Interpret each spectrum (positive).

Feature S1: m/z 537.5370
strong (>30%): 282.2788 [C18H36NO+] 281.2950 [C18H37N2+]
medium (5-30%): 537.5337 [precursor] 299.3052 [C18H39N2O+] 263.2565 262.2526 [C18H32N+]
weak (<5%): 283.2836 264.2681 [C18H34N+] 133.1017 105.0698 99.0442 94.0652 57.0704
Interpretation: Ion C34H69N2O2+, likely [M+H]+ of C34H68N2O2; structure open. Estimated probability 0.98. tR 435 s.
Candidates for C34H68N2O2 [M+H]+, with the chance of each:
  N-[2-(hexadecanoylamino)ethyl]hexadecanamide, CCCCCCCCCCCCCCCC(=O)NCCNC(=O)CCCCCCCCCCCCCCC 0.45
  2-hexyl-N-[2-(2-hexyldecanoylamino)ethyl]decanamide, CCCCCCCCC(CCCCCC)C(=O)NCCNC(=O)C(CCCCCC)CCCCCCCC 0.04
  not listed 0.51

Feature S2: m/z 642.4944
strong (>30%): 369.2276 [C20H33O6+] 189.1123 [C9H17O4+] 125.0962 97.1013 [C7H13+]
medium (5-30%): 625.4681 [C36H65O8+] 447.3469 370.2315 277.1791 [C17H25O3+] 227.1281 [C12H19O4+] 171.1017 [C9H15O3+] 153.0911 [C9H13O2+] 143.1068 [C8H15O2+] 135.0808 [C9H11O+] 133.0859 109.1014 [C8H13+] 107.0857 [C8H11+] 95.0856 [C7H11+] 89.0598 87.0442 [C4H7O2+] 85.1013 [C6H13+] 83.0857 [C6H11+] 81.0700 [C6H9+] 79.0545 [C6H7+] 73.0288 [C3H5O2+] 71.0858 [C5H11+] 69.0704 [C5H9+] 67.0547 [C5H7+] 59.0497 [C3H7O+] 57.0704 [C4H9+] 57.0340 [C3H5O+] 55.0548 [C4H7+]
weak (<5%): 626.4713 295.1910 123.1170 [C9H15+] 117.0908 [C6H13O2+] 93.0702
Interpretation: Ion C36H68NO8+, likely [M+NH4]+ of C36H64O8; structure open. Another ion of the same compound would help confirm this. Estimated probability 0.78. tR 411 s.

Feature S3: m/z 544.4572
strong (>30%): 383.3161 [C23H43O4+] 355.2848 [C21H39O4+] 57.0704 [C4H9+]
medium (5-30%): 356.2879 155.1432 [C10H19O+] 137.1326 [C10H17+] 127.1118 [C8H15O+] 109.1013 [C8H13+] 95.0856 [C7H11+] 85.1014 [C6H13+] 81.0701 [C6H9+] 71.0859 [C5H11+] 67.0547 [C5H7+]
weak (<5%): 447.3466 384.3187
Interpretation: Ion C31H62NO6+, likely [M+NH4]+ of C31H58O6; structure open. Estimated probability 1.00. tR 423 s.

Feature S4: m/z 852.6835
strong (>30%): 283.2629 [C18H35O2+] 255.2317 [C16H31O2+] 227.2009 [C14H27O2+] 184.0736 [C5H15NO4P+]
medium (5-30%): 447.3485 [C28H47O4+] 411.3640 [C29H47O+] 199.1695 [C12H23O2+] 159.1180 121.1014 111.0808 [C7H11O+] 109.1011 [C8H13+] 97.1013 [C7H13+] 95.0858 [C7H11+] 93.0699 [C7H9+] 89.0598 87.0443 [C4H7O2+] 86.0966 [C5H12N+] 85.1012 [C6H13+] 83.0497 [C5H7O+] 81.0702 [C6H9+] 71.0859 [C5H11+] 69.0702 [C5H9+] 67.0547 [C5H7+] 59.0496 [C3H7O+] 57.0704 [C4H9+]
weak (<5%): 430.3934 348.7773 311.2951 [C20H39O2+] 231.0936 133.0855 103.8493 91.0575 81.0895 57.0342 55.0548 [C4H7+]
Interpretation: Level 3: PC O-42:4 | C50H94NO7P | [M+H]+. Only the total of carbons and double bonds is known. tR 444 s.

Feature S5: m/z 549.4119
strong (>30%): 549.4129 [precursor] 377.2665 [C21H38NaO4+] 355.2845 [C21H39O4+] 264.2686 155.1431 [C10H19O+] 87.0442 [C4H7O2+] 57.0704 [C4H9+]
medium (5-30%): 405.2974 [C23H42NaO4+] 383.3149 265.2720 133.0862 127.1116 [C8H15O+] 109.1014 [C8H13+] 95.0856 [C7H11+] 89.0599 85.1013 [C6H13+] 81.0701 [C6H9+] 71.0859 [C5H11+] 67.0546 [C5H7+] 59.0496 [C3H7O+]
weak (<5%): 447.3464 384.3173 378.2703 282.2791 252.2696 236.2380 236.1324 235.1325 [C14H19O3+] 173.1313 137.1326 [C10H17+] 117.0912 [C6H13O2+] 96.0888 93.0701 [C7H9+] 92.8834 83.0857 [C6H11+] 69.0702 [C5H9+]
Interpretation: Ion C31H58NaO6+, likely [M+Na]+ of C31H58O6; structure open. Likely class: Glycerolipids. Estimated probability 0.92. tR 423 s.

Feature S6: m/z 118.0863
strong (>30%): 118.0863 [precursor]
medium (5-30%): 91.0543 76.9333 72.0812 [C4H10N+] 72.0446 [C3H6NO+] 59.0735 58.0656 [C3H8N+]
weak (<5%): 115.0543 100.0758 [C5H10NO+] 100.0394 99.0439 94.9436 85.0068 76.0395 [C2H6NO2+] 75.0556 74.0604 [C3H8NO+] 69.0340 [C4H5O+] 60.0449 [C2H6NO+] 59.9307 58.0294 [C2H4NO+] 57.0339 [C3H5O+] 56.0500 [C3H6N+]
Interpretation: The ion is C5H12NO2+. Estimated probability 1.00. tR 512 s.

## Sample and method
Species: Homo sapiens
Mass spectrometer: Q Exactive
Material: arm skin
Extract: ethanol-water (9:1)
Method: C18 positive ESI, Q Exactive
Clinical group: healthy
Data set: Amerindians UrbanizationGradient
